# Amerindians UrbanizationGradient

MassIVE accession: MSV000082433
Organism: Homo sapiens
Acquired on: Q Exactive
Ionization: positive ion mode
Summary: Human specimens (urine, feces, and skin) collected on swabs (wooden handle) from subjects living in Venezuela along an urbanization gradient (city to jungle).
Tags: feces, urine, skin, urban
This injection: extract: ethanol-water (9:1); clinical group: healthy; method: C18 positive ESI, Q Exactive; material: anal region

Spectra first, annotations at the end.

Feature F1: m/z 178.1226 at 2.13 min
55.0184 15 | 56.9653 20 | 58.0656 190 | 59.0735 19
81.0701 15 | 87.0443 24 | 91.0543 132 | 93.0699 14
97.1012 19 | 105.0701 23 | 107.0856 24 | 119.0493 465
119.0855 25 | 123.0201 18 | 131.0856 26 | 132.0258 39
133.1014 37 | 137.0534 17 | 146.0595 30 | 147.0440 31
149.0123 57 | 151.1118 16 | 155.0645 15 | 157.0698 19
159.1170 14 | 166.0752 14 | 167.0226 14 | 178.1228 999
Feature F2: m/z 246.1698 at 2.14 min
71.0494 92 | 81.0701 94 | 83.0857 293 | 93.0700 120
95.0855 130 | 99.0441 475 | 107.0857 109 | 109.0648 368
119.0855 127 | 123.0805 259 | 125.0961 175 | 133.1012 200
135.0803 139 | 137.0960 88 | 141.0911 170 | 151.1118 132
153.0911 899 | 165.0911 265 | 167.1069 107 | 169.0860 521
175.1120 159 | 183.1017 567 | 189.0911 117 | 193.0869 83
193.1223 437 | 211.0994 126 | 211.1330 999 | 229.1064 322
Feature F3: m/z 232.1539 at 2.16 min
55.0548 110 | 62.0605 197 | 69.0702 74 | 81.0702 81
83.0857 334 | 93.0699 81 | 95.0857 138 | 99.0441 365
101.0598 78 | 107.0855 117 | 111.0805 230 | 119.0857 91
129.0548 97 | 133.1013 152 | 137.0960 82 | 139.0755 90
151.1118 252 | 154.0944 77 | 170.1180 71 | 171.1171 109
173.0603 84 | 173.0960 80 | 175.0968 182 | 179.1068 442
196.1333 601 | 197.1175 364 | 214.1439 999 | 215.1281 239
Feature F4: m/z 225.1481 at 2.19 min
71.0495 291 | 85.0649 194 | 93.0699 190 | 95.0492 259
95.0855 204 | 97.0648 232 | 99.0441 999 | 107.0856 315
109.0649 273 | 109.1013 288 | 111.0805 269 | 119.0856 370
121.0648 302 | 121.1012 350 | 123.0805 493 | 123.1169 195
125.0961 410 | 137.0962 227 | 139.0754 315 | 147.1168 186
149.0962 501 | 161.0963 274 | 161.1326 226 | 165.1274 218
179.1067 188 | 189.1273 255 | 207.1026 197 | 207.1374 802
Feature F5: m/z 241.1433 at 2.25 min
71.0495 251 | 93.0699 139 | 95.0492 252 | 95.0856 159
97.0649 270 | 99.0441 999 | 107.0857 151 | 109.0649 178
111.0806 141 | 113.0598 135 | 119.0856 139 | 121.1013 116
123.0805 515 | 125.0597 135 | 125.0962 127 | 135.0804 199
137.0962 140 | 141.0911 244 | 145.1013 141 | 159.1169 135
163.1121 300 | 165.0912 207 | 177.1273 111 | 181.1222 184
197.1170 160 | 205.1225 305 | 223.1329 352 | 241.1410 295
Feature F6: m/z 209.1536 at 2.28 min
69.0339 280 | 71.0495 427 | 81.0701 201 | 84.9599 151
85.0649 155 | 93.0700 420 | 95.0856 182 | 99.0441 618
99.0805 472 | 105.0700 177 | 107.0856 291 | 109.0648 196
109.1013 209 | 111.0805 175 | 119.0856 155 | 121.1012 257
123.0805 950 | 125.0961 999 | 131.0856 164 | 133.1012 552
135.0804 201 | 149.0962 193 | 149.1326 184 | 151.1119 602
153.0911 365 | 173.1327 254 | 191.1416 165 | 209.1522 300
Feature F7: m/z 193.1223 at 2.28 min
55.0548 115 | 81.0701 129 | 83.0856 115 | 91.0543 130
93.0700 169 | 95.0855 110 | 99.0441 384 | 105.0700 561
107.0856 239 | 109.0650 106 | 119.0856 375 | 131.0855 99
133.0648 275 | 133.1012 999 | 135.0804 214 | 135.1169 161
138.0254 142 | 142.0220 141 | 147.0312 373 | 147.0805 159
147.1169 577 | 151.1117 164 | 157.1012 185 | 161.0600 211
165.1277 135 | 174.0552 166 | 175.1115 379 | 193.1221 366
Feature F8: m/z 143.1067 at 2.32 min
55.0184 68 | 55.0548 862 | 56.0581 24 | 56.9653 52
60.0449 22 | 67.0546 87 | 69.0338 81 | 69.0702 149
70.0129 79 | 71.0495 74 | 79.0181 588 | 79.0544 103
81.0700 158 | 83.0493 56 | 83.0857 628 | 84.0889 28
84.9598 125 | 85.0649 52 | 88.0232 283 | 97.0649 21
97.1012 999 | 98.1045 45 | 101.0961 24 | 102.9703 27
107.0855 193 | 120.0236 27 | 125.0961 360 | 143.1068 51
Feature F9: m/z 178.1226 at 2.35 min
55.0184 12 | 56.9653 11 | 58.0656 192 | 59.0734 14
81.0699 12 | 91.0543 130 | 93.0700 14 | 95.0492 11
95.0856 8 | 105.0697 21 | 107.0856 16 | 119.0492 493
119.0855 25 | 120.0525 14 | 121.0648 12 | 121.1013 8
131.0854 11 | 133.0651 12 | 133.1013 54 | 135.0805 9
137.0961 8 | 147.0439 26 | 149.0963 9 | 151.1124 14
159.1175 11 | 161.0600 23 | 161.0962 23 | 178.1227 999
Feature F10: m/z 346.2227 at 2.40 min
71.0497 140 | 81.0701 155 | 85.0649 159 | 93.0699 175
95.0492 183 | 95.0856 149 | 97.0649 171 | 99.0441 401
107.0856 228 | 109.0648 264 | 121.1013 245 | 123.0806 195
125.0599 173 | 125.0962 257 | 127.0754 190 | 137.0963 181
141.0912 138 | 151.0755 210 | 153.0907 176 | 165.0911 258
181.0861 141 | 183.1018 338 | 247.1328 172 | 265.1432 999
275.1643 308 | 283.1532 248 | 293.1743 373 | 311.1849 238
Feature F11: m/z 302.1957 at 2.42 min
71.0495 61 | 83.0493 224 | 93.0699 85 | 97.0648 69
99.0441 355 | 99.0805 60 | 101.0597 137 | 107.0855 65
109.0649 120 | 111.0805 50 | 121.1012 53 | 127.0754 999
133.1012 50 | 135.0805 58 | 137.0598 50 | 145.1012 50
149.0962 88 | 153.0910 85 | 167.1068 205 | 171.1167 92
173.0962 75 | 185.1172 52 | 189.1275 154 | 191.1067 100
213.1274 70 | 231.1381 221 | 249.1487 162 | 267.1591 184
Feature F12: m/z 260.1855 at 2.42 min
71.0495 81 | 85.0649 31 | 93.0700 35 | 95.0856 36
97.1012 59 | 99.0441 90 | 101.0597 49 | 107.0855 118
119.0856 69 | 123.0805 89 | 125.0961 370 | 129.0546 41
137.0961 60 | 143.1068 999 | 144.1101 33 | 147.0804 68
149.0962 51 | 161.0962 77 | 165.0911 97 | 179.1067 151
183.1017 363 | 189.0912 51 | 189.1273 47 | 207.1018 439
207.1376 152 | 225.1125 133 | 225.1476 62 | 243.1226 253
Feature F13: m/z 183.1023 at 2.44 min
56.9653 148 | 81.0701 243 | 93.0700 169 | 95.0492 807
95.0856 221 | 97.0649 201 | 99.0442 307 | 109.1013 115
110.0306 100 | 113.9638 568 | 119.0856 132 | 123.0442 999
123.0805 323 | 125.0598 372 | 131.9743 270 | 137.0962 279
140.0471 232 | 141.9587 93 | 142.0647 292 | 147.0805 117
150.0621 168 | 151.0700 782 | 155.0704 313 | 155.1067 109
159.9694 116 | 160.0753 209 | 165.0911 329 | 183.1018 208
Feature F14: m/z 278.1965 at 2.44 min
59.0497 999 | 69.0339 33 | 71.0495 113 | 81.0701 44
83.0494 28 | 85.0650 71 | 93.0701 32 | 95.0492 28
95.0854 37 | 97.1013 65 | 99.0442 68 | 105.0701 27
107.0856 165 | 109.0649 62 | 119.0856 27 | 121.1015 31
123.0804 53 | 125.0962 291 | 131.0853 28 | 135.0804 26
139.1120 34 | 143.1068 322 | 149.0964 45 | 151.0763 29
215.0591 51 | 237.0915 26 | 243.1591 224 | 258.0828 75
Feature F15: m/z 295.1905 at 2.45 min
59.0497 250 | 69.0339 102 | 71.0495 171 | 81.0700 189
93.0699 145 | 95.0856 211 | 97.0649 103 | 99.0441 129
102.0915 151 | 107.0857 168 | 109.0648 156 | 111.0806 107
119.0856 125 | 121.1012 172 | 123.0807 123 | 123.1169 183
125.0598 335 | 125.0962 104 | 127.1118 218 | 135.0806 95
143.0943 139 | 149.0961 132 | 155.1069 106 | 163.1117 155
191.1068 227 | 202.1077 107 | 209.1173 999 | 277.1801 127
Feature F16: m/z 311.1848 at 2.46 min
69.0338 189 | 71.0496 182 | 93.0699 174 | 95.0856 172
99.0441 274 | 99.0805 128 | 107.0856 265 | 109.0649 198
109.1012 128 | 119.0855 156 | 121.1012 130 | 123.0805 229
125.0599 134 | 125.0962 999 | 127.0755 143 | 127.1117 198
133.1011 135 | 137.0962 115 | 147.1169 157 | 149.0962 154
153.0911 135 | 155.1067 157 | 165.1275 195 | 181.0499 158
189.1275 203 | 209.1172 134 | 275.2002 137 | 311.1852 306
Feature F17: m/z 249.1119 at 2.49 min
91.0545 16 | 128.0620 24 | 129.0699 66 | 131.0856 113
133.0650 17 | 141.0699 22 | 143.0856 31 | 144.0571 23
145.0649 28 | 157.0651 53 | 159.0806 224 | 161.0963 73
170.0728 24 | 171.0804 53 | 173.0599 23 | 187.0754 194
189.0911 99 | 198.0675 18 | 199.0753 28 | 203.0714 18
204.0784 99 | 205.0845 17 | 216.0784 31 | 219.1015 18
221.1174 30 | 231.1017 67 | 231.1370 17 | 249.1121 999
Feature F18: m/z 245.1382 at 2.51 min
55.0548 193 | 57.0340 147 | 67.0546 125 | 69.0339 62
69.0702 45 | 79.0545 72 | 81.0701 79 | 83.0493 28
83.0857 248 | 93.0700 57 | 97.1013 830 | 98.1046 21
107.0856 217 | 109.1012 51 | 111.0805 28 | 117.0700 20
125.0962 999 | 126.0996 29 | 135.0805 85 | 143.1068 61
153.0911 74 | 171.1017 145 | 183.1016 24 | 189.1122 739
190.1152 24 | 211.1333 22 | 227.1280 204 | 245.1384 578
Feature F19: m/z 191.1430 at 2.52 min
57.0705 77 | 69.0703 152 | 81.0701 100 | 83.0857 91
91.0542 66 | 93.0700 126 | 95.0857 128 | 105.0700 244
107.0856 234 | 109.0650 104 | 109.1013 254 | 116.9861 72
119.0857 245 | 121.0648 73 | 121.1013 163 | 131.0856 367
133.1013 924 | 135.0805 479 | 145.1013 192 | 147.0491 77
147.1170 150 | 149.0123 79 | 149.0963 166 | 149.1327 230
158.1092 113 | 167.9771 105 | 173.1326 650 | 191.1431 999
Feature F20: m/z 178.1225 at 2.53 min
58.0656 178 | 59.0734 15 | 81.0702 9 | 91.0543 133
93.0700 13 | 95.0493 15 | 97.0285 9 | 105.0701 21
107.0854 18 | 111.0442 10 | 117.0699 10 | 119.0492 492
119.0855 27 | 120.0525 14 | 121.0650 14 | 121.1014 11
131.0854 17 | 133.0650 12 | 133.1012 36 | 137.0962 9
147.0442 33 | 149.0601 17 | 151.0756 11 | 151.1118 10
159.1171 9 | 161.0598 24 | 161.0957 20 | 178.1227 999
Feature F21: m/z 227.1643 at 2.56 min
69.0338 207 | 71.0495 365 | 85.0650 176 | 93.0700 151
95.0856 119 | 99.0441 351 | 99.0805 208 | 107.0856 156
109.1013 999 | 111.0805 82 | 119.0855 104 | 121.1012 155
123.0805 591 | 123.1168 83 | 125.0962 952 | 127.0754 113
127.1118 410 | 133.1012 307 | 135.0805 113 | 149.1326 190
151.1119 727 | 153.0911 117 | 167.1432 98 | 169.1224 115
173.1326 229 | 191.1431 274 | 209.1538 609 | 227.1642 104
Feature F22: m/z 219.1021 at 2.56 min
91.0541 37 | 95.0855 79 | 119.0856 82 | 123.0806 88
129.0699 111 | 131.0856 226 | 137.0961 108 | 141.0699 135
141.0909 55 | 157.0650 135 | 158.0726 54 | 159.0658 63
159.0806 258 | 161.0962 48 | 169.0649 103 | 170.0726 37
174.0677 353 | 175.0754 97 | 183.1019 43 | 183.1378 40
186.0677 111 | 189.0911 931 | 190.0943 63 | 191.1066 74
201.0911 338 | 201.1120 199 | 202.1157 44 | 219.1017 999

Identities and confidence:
F1 (178.1226): Ion formula C11H16NO+; adduct and structure open. Estimated probability 1.00.
Chance of each structure for C11H16NO [M]+: (2-formylphenyl)methyl-trimethylazanium, C[N+](C)(C)Cc1ccccc1C=O: 0.16; trimethyl(phenacyl)azanium, C[N+](C)(C)CC(=O)c1ccccc1: 0.09; (3-formylphenyl)methyl-trimethylazanium, C[N+](C)(C)Cc1cccc(C=O)c1: 0.06; other: 0.69
Fragment ions: m/z 178.1228 precursor; m/z 131.0856 C10H11+ (CH5NO lost); m/z 119.0855 C9H11+ (C2H5NO lost); m/z 119.0493 C8H7O+ (C3H9N lost); m/z 107.0856 C8H11+ (C3H5NO lost); m/z 105.0701 C8H9+ (C3H7NO lost); m/z 97.1012 C7H13+ (C4H3NO lost); m/z 91.0543 C7H7+ (C4H9NO lost); m/z 58.0656 C3H8N+ (C8H8O lost)
F2 (246.1698): C12H24NO4+; most likely C12H20O4 as [M+NH4]+. No structure assigned.
Fragment ions: m/z 211.1330 C12H19O3+ (H2O + NH3 lost); m/z 193.1223 C12H17O2+ (2 H2O + NH3 lost); m/z 183.1017 C10H15O3+ (C2H9NO lost); m/z 175.1120 C12H15O+ (H9NO3 lost); m/z 169.0860 C9H13O3+ (C3H11NO lost); m/z 167.1069 C10H15O2+ (C2H9NO2 lost); m/z 165.0911 C10H13O2+ (C2H11NO2 lost); m/z 153.0911 C9H13O2+ (C3H11NO2 lost); m/z 151.1118 C10H15O+ (C2H9NO3 lost); m/z 141.0911 C8H13O2+ (C4H11NO2 lost); m/z 137.0960 C9H13O+ (C3H11NO3 lost); m/z 119.0855 C9H11+ (C3H13NO4 lost); m/z 109.0648 C7H9O+ (C5H15NO3 lost); m/z 107.0857 C8H11+ (C4H13NO4 lost); m/z 99.0441 C5H7O2+ (C7H17NO2 lost); m/z 95.0855 C7H11+ (C5H13NO4 lost); m/z 93.0700 C7H9+ (C5H15NO4 lost); m/z 83.0857 C6H11+ (C6H13NO4 lost); m/z 81.0701 C6H9+ (C6H15NO4 lost); m/z 71.0494 C4H7O+ (C8H17NO3 lost)
F3 (232.1539): Ion formula C11H22NO4+; adduct and structure open. Estimated probability 0.99.
Fragment ions: m/z 215.1281 C11H19O4+ (NH3 lost); m/z 214.1439 C11H20NO3+ (H2O lost); m/z 197.1175 C11H17O3+ (H2O + NH3 lost); m/z 196.1333 C11H18NO2+ (2 H2O lost); m/z 179.1068 C11H15O2+ (2 H2O + NH3 lost); m/z 175.0968 C8H15O4+ (C3H7N lost); m/z 170.1180 C9H16NO2+ (C2H6O2 lost); m/z 151.1118 C10H15O+ (CH7NO3 lost); m/z 139.0755 C8H11O2+ (C3H11NO2 lost); m/z 137.0960 C9H13O+ (C2H9NO3 lost); m/z 129.0548 C6H9O3+ (C5H13NO lost); m/z 119.0857 C9H11+ (C2H11NO4 lost); m/z 111.0805 C7H11O+ (C4H11NO3 lost); m/z 107.0855 C8H11+ (C3H11NO4 lost); m/z 101.0598 C5H9O2+ (C6H13NO2 lost); m/z 99.0441 C5H7O2+ (C6H15NO2 lost); m/z 95.0857 C7H11+ (C4H11NO4 lost); m/z 93.0699 C7H9+ (C4H13NO4 lost); m/z 83.0857 C6H11+ (C5H11NO4 lost); m/z 81.0702 C6H9+ (C5H13NO4 lost); m/z 69.0702 C5H9+ (C6H13NO4 lost); m/z 55.0548 C4H7+ (C7H15NO4 lost)
F4 (225.1481): C13H21O3+; most likely C13H20O3 as [M+H]+. No structure assigned. Estimated probability 0.88.
Fragment ions: m/z 207.1374 C13H19O2+ (H2O lost); m/z 189.1273 C13H17O+ (2 H2O lost); m/z 179.1067 C11H15O2+ (C2H6O lost); m/z 165.1274 C11H17O+ (C2H4O2 lost); m/z 161.1326 C12H17+ (CH2O2 + H2O lost); m/z 161.0963 C11H13O+ (C2H8O2 lost); m/z 149.0962 C10H13O+ (C3H8O2 lost); m/z 147.1168 C11H15+ (C2H6O3 lost); m/z 139.0754 C8H11O2+ (C5H10O lost); m/z 137.0962 C9H13O+ (C4H8O2 lost); m/z 123.1169 C9H15+ (C4H6O3 lost); m/z 121.0648 C8H9O+ (C5H12O2 lost); m/z 119.0856 C9H11+ (C4H10O3 lost); m/z 111.0805 C7H11O+ (C6H10O2 lost); m/z 109.1013 C8H13+ (C5H8O3 lost); m/z 109.0649 C7H9O+ (C6H12O2 lost); m/z 107.0856 C8H11+ (C5H10O3 lost); m/z 99.0441 C5H7O2+ (C8H14O lost); m/z 97.0648 C6H9O+ (C7H12O2 lost); m/z 95.0855 C7H11+ (C6H10O3 lost); m/z 95.0492 C6H7O+ (C7H14O2 lost); m/z 93.0699 C7H9+ (C6H12O3 lost); m/z 85.0649 C5H9O+ (C8H12O2 lost); m/z 71.0495 C4H7O+ (C9H14O2 lost)
F5 (241.1433): Ion formula C13H21O4+; adduct and structure open. Estimated probability 0.99.
Chance of each structure for C13H20O4 [M+H]+: tridecane-2,5,8,11-tetrone, CCC(=O)CCC(=O)CCC(=O)CCC(C)=O: 0.10; tridecane-2,5,8,12-tetrone, CC(=O)CCCC(=O)CCC(=O)CCC(C)=O: 0.06; tridecane-2,5,9,12-tetrone, CC(=O)CCC(=O)CCCC(=O)CCC(C)=O: 0.06; other: 0.78
Fragment ions: m/z 241.1410 precursor; m/z 223.1329 C13H19O3+ (H2O lost); m/z 205.1225 C13H17O2+ (2 H2O lost); m/z 197.1170 C11H17O3+ (C2H4O lost); m/z 181.1222 C11H17O2+ (C2H4O2 lost); m/z 177.1273 C12H17O+ (CH2O2 + H2O lost); m/z 165.0912 C10H13O2+ (C3H8O2 lost); m/z 163.1121 C11H15O+ (C2H6O3 lost); m/z 159.1169 C12H15+ (CH6O4 lost); m/z 145.1013 C11H13+ (C2H8O4 lost); m/z 141.0911 C8H13O2+ (C5H8O2 lost); m/z 137.0962 C9H13O+ (C4H8O3 lost); m/z 125.0597 C7H9O2+ (C6H12O2 lost); m/z 119.0856 C9H11+ (C4H10O4 lost); m/z 113.0598 C6H9O2+ (C7H12O2 lost); m/z 111.0806 C7H11O+ (C6H10O3 lost); m/z 109.0649 C7H9O+ (C6H12O3 lost); m/z 107.0857 C8H11+ (C5H10O4 lost); m/z 99.0441 C5H7O2+ (C8H14O2 lost); m/z 97.0649 C6H9O+ (C7H12O3 lost); m/z 95.0856 C7H11+ (C6H10O4 lost); m/z 95.0492 C6H7O+ (C7H14O3 lost); m/z 93.0699 C7H9+ (C6H12O4 lost); m/z 71.0495 C4H7O+ (C9H14O3 lost)
F6 (209.1536): Ion formula C13H21O2+; adduct and structure open. Estimated probability 1.00.
Fragment ions: m/z 209.1522 precursor; m/z 173.1327 C13H17+ (2 H2O lost); m/z 153.0911 C9H13O2+ (C4H8 lost); m/z 151.1119 C10H15O+ (C3H6O lost); m/z 149.1326 C11H17+ (C2H4O2 lost); m/z 149.0962 C10H13O+ (C3H8O lost); m/z 131.0856 C10H11+ (C3H10O2 lost); m/z 119.0856 C9H11+ (C4H10O2 lost); m/z 111.0805 C7H11O+ (C6H10O lost); m/z 109.1013 C8H13+ (C5H8O2 lost); m/z 109.0648 C7H9O+ (C6H12O lost); m/z 107.0856 C8H11+ (C5H10O2 lost); m/z 105.0700 C8H9+ (C5H12O2 lost); m/z 99.0805 C6H11O+ (C7H10O lost); m/z 99.0441 C5H7O2+ (C8H14 lost); m/z 95.0856 C7H11+ (C6H10O2 lost); m/z 93.0700 C7H9+ (C6H12O2 lost); m/z 85.0649 C5H9O+ (C8H12O lost); m/z 81.0701 C6H9+ (C7H12O2 lost); m/z 71.0495 C4H7O+ (C9H14O lost); m/z 69.0339 C4H5O+ (C9H16O lost)
F7 (193.1223): Ion formula C12H17O2+; adduct and structure open. Estimated probability 1.00.
Fragment ions: m/z 193.1221 precursor; m/z 175.1115 C12H15O+ (H2O lost); m/z 165.1277 C11H17O+ (CO lost); m/z 157.1012 C12H13+ (2 H2O lost); m/z 151.1117 C10H15O+ (C2H2O lost); m/z 147.1169 C11H15+ (CH2O2 lost); m/z 147.0805 C10H11O+ (C2H6O lost); m/z 135.1169 C10H15+ (C2H2O2 lost); m/z 133.0648 C9H9O+ (C3H8O lost); m/z 131.0855 C10H11+ (C2H6O2 lost); m/z 119.0856 C9H11+ (C3H6O2 lost); m/z 109.0650 C7H9O+ (C5H8O lost); m/z 107.0856 C8H11+ (C4H6O2 lost); m/z 105.0700 C8H9+ (C4H8O2 lost); m/z 99.0441 C5H7O2+ (C7H10 lost); m/z 95.0855 C7H11+ (C5H6O2 lost); m/z 93.0700 C7H9+ (C5H8O2 lost); m/z 91.0543 C7H7+ (C5H10O2 lost); m/z 83.0856 C6H11+ (C6H6O2 lost); m/z 81.0701 C6H9+ (C6H8O2 lost); m/z 55.0548 C4H7+ (C8H10O2 lost)
F8 (143.1067): Ion formula C8H15O2+; adduct and structure open. May be an in-source fragment.
Fragment ions: m/z 143.1068 precursor; m/z 107.0855 C8H11+ (2 H2O lost); m/z 97.1012 C7H13+ (CH2O2 lost); m/z 85.0649 C5H9O+ (C3H6O lost); m/z 83.0857 C6H11+ (C2H4O2 lost); m/z 83.0493 C5H7O+ (C3H8O lost); m/z 81.0700 C6H9+ (C2H6O2 lost); m/z 79.0544 C6H7+ (C2H8O2 lost); m/z 71.0495 C4H7O+ (C4H8O lost); m/z 69.0702 C5H9+ (C3H6O2 lost); m/z 69.0338 C4H5O+ (C4H10O lost); m/z 67.0546 C5H7+ (C3H8O2 lost); m/z 55.0548 C4H7+ (C4H8O2 lost); m/z 55.0184 C3H3O+ (C5H12O lost)
F9 (178.1226): Ion formula C11H16NO+; adduct and structure open.
Chance of each structure for C11H16NO [M]+: (2-formylphenyl)methyl-trimethylazanium, C[N+](C)(C)Cc1ccccc1C=O: 0.16; trimethyl(phenacyl)azanium, C[N+](C)(C)CC(=O)c1ccccc1: 0.09; (3-formylphenyl)methyl-trimethylazanium, C[N+](C)(C)Cc1cccc(C=O)c1: 0.06; other: 0.69
Fragment ions: m/z 178.1227 precursor; m/z 161.0962 C11H13O+ (NH3 lost); m/z 119.0855 C9H11+ (C2H5NO lost); m/z 119.0492 C8H7O+ (C3H9N lost); m/z 105.0697 C8H9+ (C3H7NO lost); m/z 91.0543 C7H7+ (C4H9NO lost); m/z 58.0656 C3H8N+ (C8H8O lost)
F10 (346.2227): C17H32NO6+; most likely C17H28O6 as [M+NH4]+. No structure assigned. Estimated probability 0.96.
Fragment ions: m/z 311.1849 C17H27O5+ (H2O + NH3 lost); m/z 293.1743 C17H25O4+ (2 H2O + NH3 lost); m/z 283.1532 C15H23O5+ (C2H9NO lost); m/z 275.1643 C17H23O3+ (H9NO3 lost); m/z 265.1432 C15H21O4+ (C2H11NO2 lost); m/z 247.1328 C15H19O3+ (C2H13NO3 lost); m/z 183.1018 C10H15O3+ (C7H17NO3 lost); m/z 181.0861 C10H13O3+ (C7H19NO3 lost); m/z 165.0911 C10H13O2+ (C7H19NO4 lost); m/z 153.0907 C9H13O2+ (C8H19NO4 lost); m/z 151.0755 C9H11O2+ (C8H21NO4 lost); m/z 141.0912 C8H13O2+; m/z 137.0963 C9H13O+; m/z 127.0754 C7H11O2+; m/z 125.0599 C7H9O2+; m/z 109.0648 C7H9O+; m/z 107.0856 C8H11+; m/z 99.0441 C5H7O2+; m/z 97.0649 C6H9O+; m/z 95.0856 C7H11+; m/z 95.0492 C6H7O+; m/z 93.0699 C7H9+; m/z 85.0649 C5H9O+; m/z 81.0701 C6H9+; m/z 71.0497 C4H7O+
F11 (302.1957): C15H28NO5+; most likely C15H24O5 as [M+NH4]+. No structure assigned. Estimated probability 0.99.
Chance of each structure for C15H24O5 [M+NH4]+: 14-hydroxypentadecane-2,5,8,11-tetrone, CC(=O)CCC(=O)CCC(=O)CCC(=O)CCC(C)O: 0.15; other: 0.85
Fragment ions: m/z 267.1591 C15H23O4+ (H2O + NH3 lost); m/z 249.1487 C15H21O3+ (2 H2O + NH3 lost); m/z 231.1381 C15H19O2+ (H9NO3 lost); m/z 213.1274 C15H17O+ (H11NO4 lost); m/z 191.1067 C12H15O2+ (C3H13NO3 lost); m/z 189.1275 C13H17O+ (C2H11NO4 lost); m/z 185.1172 C10H17O3+ (C5H11NO2 lost); m/z 173.0962 C12H13O+ (C3H15NO4 lost); m/z 171.1167 C13H15+ (C2H13NO5 lost); m/z 167.1068 C10H15O2+ (C5H13NO3 lost); m/z 153.0910 C9H13O2+ (C6H15NO3 lost); m/z 149.0962 C10H13O+ (C5H15NO4 lost); m/z 145.1012 C11H13+ (C4H15NO5 lost); m/z 137.0598 C8H9O2+ (C7H19NO3 lost); m/z 127.0754 C7H11O2+ (C8H17NO3 lost); m/z 111.0805 C7H11O+ (C8H17NO4 lost); m/z 109.0649 C7H9O+ (C8H19NO4 lost); m/z 107.0855 C8H11+ (C7H17NO5 lost); m/z 101.0597 C5H9O2+; m/z 99.0805 C6H11O+; m/z 99.0441 C5H7O2+; m/z 97.0648 C6H9O+; m/z 93.0699 C7H9+; m/z 83.0493 C5H7O+; m/z 71.0495 C4H7O+
F12 (260.1855): C13H26NO4+; most likely C13H22O4 as [M+NH4]+. No structure assigned.
Fragment ions: m/z 225.1476 C13H21O3+ (H2O + NH3 lost); m/z 207.1376 C13H19O2+ (2 H2O + NH3 lost); m/z 189.1273 C13H17O+ (H9NO3 lost); m/z 183.1017 C10H15O3+ (C3H11NO lost); m/z 179.1067 C11H15O2+ (C2H11NO2 lost); m/z 165.0911 C10H13O2+ (C3H13NO2 lost); m/z 161.0962 C11H13O+ (C2H13NO3 lost); m/z 149.0962 C10H13O+ (C3H13NO3 lost); m/z 147.0804 C10H11O+ (C3H15NO3 lost); m/z 143.1068 C8H15O2+ (C5H11NO2 lost); m/z 137.0961 C9H13O+ (C4H13NO3 lost); m/z 129.0546 C6H9O3+ (C7H17NO lost); m/z 119.0856 C9H11+ (C4H15NO4 lost); m/z 107.0855 C8H11+ (C5H15NO4 lost); m/z 101.0597 C5H9O2+ (C8H17NO2 lost); m/z 99.0441 C5H7O2+ (C8H19NO2 lost); m/z 97.1012 C7H13+ (C6H13NO4 lost); m/z 71.0495 C4H7O+ (C9H19NO3 lost)
F13 (183.1023): Ion formula C10H15O3+; adduct and structure open. May be an in-source fragment.
Fragment ions: m/z 183.1018 precursor; m/z 165.0911 C10H13O2+ (H2O lost); m/z 155.1067 C9H15O2+ (CO lost); m/z 155.0704 C8H11O3+ (C2H4 lost); m/z 147.0805 C10H11O+ (2 H2O lost); m/z 140.0471 C7H8O3+•; m/z 137.0962 C9H13O+ (CH2O2 lost); m/z 125.0598 C7H9O2+ (C3H6O lost); m/z 123.0442 C7H7O2+ (C3H8O lost); m/z 119.0856 C9H11+ (CH2O2 + H2O lost); m/z 109.1013 C8H13+ (C2H2O3 lost); m/z 99.0442 C5H7O2+ (C5H8O lost); m/z 97.0649 C6H9O+ (C4H6O2 lost); m/z 95.0856 C7H11+ (C3H4O3 lost); m/z 95.0492 C6H7O+ (C4H8O2 lost); m/z 93.0700 C7H9+ (C3H6O3 lost); m/z 81.0701 C6H9+ (C4H6O3 lost)
F14 (278.1965): C13H28NO5+; most likely C13H24O5 as [M+NH4]+. No structure assigned.
Fragment ions: m/z 243.1591 C13H23O4+ (H2O + NH3 lost); m/z 149.0964 C10H13O+ (C3H15NO4 lost); m/z 143.1068 C8H15O2+ (C5H13NO3 lost); m/z 109.0649 C7H9O+ (C6H19NO4 lost); m/z 107.0856 C8H11+ (C5H17NO5 lost); m/z 99.0442 C5H7O2+ (C8H21NO3 lost); m/z 97.1013 C7H13+ (C6H15NO5 lost); m/z 85.0650 C5H9O+ (C8H19NO4 lost); m/z 81.0701 C6H9+ (C7H19NO5 lost); m/z 71.0495 C4H7O+; m/z 59.0497 C3H7O+
F15 (295.1905): C17H27O4+; most likely C17H26O4 as [M+H]+. No structure assigned. Estimated probability 0.85.
Fragment ions: m/z 277.1801 C17H25O3+ (H2O lost); m/z 209.1173 C12H17O3+ (C5H10O lost); m/z 191.1068 C12H15O2+ (C5H12O2 lost); m/z 163.1117 C11H15O+ (C6H12O3 lost); m/z 155.1069 C9H15O2+ (C8H12O2 lost); m/z 149.0961 C10H13O+ (C7H14O3 lost); m/z 127.1118 C8H15O+ (C9H12O3 lost); m/z 125.0598 C7H9O2+ (C10H18O2 lost); m/z 123.1169 C9H15+ (C8H12O4 lost); m/z 119.0856 C9H11+ (C8H16O4 lost); m/z 111.0806 C7H11O+ (C10H16O3 lost); m/z 109.0648 C7H9O+ (C10H18O3 lost); m/z 107.0857 C8H11+ (C9H16O4 lost); m/z 99.0441 C5H7O2+ (C12H20O2 lost); m/z 97.0649 C6H9O+ (C11H18O3 lost); m/z 95.0856 C7H11+; m/z 93.0699 C7H9+; m/z 81.0700 C6H9+; m/z 71.0495 C4H7O+; m/z 69.0339 C4H5O+; m/z 59.0497 C3H7O+
F16 (311.1848): Ion formula C17H27O5+; adduct and structure open. Another ion of the same compound would help confirm this. Estimated probability 0.96.
Fragment ions: m/z 311.1852 precursor; m/z 209.1172 C12H17O3+ (C5H10O2 lost); m/z 189.1275 C13H17O+ (C4H10O4 lost); m/z 181.0499 C9H9O4+ (C8H18O lost); m/z 165.1275 C11H17O+ (C6H10O4 lost); m/z 155.1067 C9H15O2+ (C8H12O3 lost); m/z 153.0911 C9H13O2+ (C8H14O3 lost); m/z 149.0962 C10H13O+ (C7H14O4 lost); m/z 147.1169 C11H15+ (C6H12O5 lost); m/z 137.0962 C9H13O+ (C8H14O4 lost); m/z 127.1117 C8H15O+ (C9H12O4 lost); m/z 127.0755 C7H11O2+ (C10H16O3 lost); m/z 125.0599 C7H9O2+ (C10H18O3 lost); m/z 119.0855 C9H11+ (C8H16O5 lost); m/z 109.1012 C8H13+; m/z 109.0649 C7H9O+; m/z 107.0856 C8H11+; m/z 99.0805 C6H11O+; m/z 99.0441 C5H7O2+; m/z 95.0856 C7H11+; m/z 93.0699 C7H9+; m/z 71.0496 C4H7O+; m/z 69.0338 C4H5O+
F17 (249.1119): Ion formula C14H17O4+; adduct and structure open. Estimated probability 1.00.
Fragment ions: m/z 249.1121 precursor; m/z 231.1017 C14H15O3+ (H2O lost); m/z 221.1174 C13H17O3+ (CO lost); m/z 219.1015 C13H15O3+ (CH2O lost); m/z 216.0784 C13H12O3+•; m/z 204.0784 C12H12O3+•; m/z 203.0714 C12H11O3+ (C2H6O lost); m/z 199.0753 C13H11O2+ (CH6O2 lost); m/z 189.0911 C12H13O2+ (C2H4O2 lost); m/z 187.0754 C12H11O2+ (C2H6O2 lost); m/z 173.0599 C11H9O2+ (C3H8O2 lost); m/z 171.0804 C12H11O+ (C2H6O3 lost); m/z 170.0728 C12H10O+•; m/z 161.0963 C11H13O+ (C3H4O3 lost); m/z 159.0806 C11H11O+ (C3H6O3 lost); m/z 157.0651 C11H9O+ (C3H8O3 lost); m/z 145.0649 C10H9O+ (C4H8O3 lost); m/z 144.0571 C10H8O+•; m/z 143.0856 C11H11+ (C3H6O4 lost); m/z 141.0699 C11H9+ (C3H8O4 lost); m/z 133.0650 C9H9O+ (C5H8O3 lost); m/z 131.0856 C10H11+ (C4H6O4 lost); m/z 129.0699 C10H9+ (C4H8O4 lost); m/z 128.0620 C10H8+•; m/z 91.0545 C7H7+ (C7H10O4 lost)
F18 (245.1382): Ion formula C12H21O5+; adduct and structure open. Estimated probability 1.00.
Fragment ions: m/z 245.1384 precursor; m/z 227.1280 C12H19O4+ (H2O lost); m/z 189.1122 C9H17O4+ (C3H4O lost); m/z 171.1017 C9H15O3+ (C3H6O2 lost); m/z 153.0911 C9H13O2+ (C3H8O3 lost); m/z 143.1068 C8H15O2+ (C4H6O3 lost); m/z 109.1012 C8H13+ (C4H8O5 lost); m/z 107.0856 C8H11+ (C4H10O5 lost); m/z 97.1013 C7H13+ (C5H8O5 lost); m/z 93.0700 C7H9+ (C5H12O5 lost); m/z 83.0857 C6H11+ (C6H10O5 lost); m/z 81.0701 C6H9+ (C6H12O5 lost); m/z 79.0545 C6H7+ (C6H14O5 lost); m/z 69.0702 C5H9+ (C7H12O5 lost); m/z 69.0339 C4H5O+ (C8H16O4 lost); m/z 67.0546 C5H7+ (C7H14O5 lost); m/z 57.0340 C3H5O+ (C9H16O4 lost); m/z 55.0548 C4H7+ (C8H14O5 lost)
F19 (191.1430): Ion formula C13H19O+; adduct and structure open. Estimated probability 1.00.
Fragment ions: m/z 191.1431 precursor; m/z 173.1326 C13H17+ (H2O lost); m/z 158.1092 C12H14+•; m/z 149.1327 C11H17+ (C2H2O lost); m/z 149.0963 C10H13O+ (C3H6 lost); m/z 147.1170 C11H15+ (C2H4O lost); m/z 145.1013 C11H13+ (C2H6O lost); m/z 131.0856 C10H11+ (C3H8O lost); m/z 121.0648 C8H9O+ (C5H10 lost); m/z 119.0857 C9H11+ (C4H8O lost); m/z 109.1013 C8H13+ (C5H6O lost); m/z 109.0650 C7H9O+ (C6H10 lost); m/z 107.0856 C8H11+ (C5H8O lost); m/z 105.0700 C8H9+ (C5H10O lost); m/z 95.0857 C7H11+ (C6H8O lost); m/z 93.0700 C7H9+ (C6H10O lost); m/z 91.0542 C7H7+ (C6H12O lost); m/z 83.0857 C6H11+ (C7H8O lost); m/z 81.0701 C6H9+ (C7H10O lost); m/z 69.0703 C5H9+ (C8H10O lost); m/z 57.0705 C4H9+ (C9H10O lost)
F20 (178.1225): Ion formula C11H16NO+; adduct and structure open. Estimated probability 1.00.
Chance of each structure for C11H16NO [M]+: (2-formylphenyl)methyl-trimethylazanium, C[N+](C)(C)Cc1ccccc1C=O: 0.16; trimethyl(phenacyl)azanium, C[N+](C)(C)CC(=O)c1ccccc1: 0.09; (3-formylphenyl)methyl-trimethylazanium, C[N+](C)(C)Cc1cccc(C=O)c1: 0.06; other: 0.69
Fragment ions: m/z 178.1227 precursor; m/z 161.0957 C11H13O+ (NH3 lost); m/z 119.0855 C9H11+ (C2H5NO lost); m/z 119.0492 C8H7O+ (C3H9N lost); m/z 105.0701 C8H9+ (C3H7NO lost); m/z 91.0543 C7H7+ (C4H9NO lost); m/z 58.0656 C3H8N+ (C8H8O lost)
F21 (227.1643): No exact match. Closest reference: 7-methylidene-10-oxo-4-propan-2-ylundec-5-enoic acid, C=C(C=CC(CCC(=O)O)C(C)C)CCC(C)=O ([M+H]+ 253.1798), shifted by -26.0157 (-C2H2). Likely C13H22O3, observed as [M+H]+. The formula is firmer than the structure.
Fragment ions: m/z 227.1642 precursor; m/z 209.1538 C13H21O2+ (H2O lost); m/z 191.1431 C13H19O+ (2 H2O lost); m/z 173.1326 C13H17+ (3 H2O lost); m/z 169.1224 C10H17O2+ (C3H6O lost); m/z 167.1432 C11H19O+ (C2H4O2 lost); m/z 153.0911 C9H13O2+ (C4H10O lost); m/z 151.1119 C10H15O+ (C3H8O2 lost); m/z 149.1326 C11H17+ (C2H6O3 lost); m/z 127.1118 C8H15O+ (C5H8O2 lost); m/z 127.0754 C7H11O2+ (C6H12O lost); m/z 123.1168 C9H15+ (C4H8O3 lost); m/z 119.0855 C9H11+ (C4H12O3 lost); m/z 111.0805 C7H11O+ (C6H12O2 lost); m/z 109.1013 C8H13+ (C5H10O3 lost); m/z 107.0856 C8H11+ (C5H12O3 lost); m/z 99.0441 C5H7O2+ (C8H16O lost); m/z 95.0856 C7H11+ (C6H12O3 lost); m/z 93.0700 C7H9+ (C6H14O3 lost); m/z 85.0650 C5H9O+ (C8H14O2 lost); m/z 71.0495 C4H7O+ (C9H16O2 lost)
F22 (219.1021): Ion formula C13H15O3+; adduct and structure open. Estimated probability 1.00.
Fragment ions: m/z 219.1017 precursor; m/z 201.0911 C13H13O2+ (H2O lost); m/z 191.1066 C12H15O2+ (CO lost); m/z 189.0911 C12H13O2+ (CH2O lost); m/z 186.0677 C12H10O2+•; m/z 175.0754 C11H11O2+ (C2H4O lost); m/z 174.0677 C11H10O2+•; m/z 169.0649 C12H9O+ (CH6O2 lost); m/z 161.0962 C11H13O+ (C2H2O2 lost); m/z 159.0806 C11H11O+ (C2H4O2 lost); m/z 157.0650 C11H9O+ (C2H6O2 lost); m/z 141.0699 C11H9+ (C2H6O3 lost); m/z 137.0961 C9H13O+ (C4H2O2 lost); m/z 131.0856 C10H11+ (C3H4O3 lost); m/z 129.0699 C10H9+ (C3H6O3 lost); m/z 119.0856 C9H11+ (C4H4O3 lost); m/z 95.0855 C7H11+ (C6H4O3 lost)
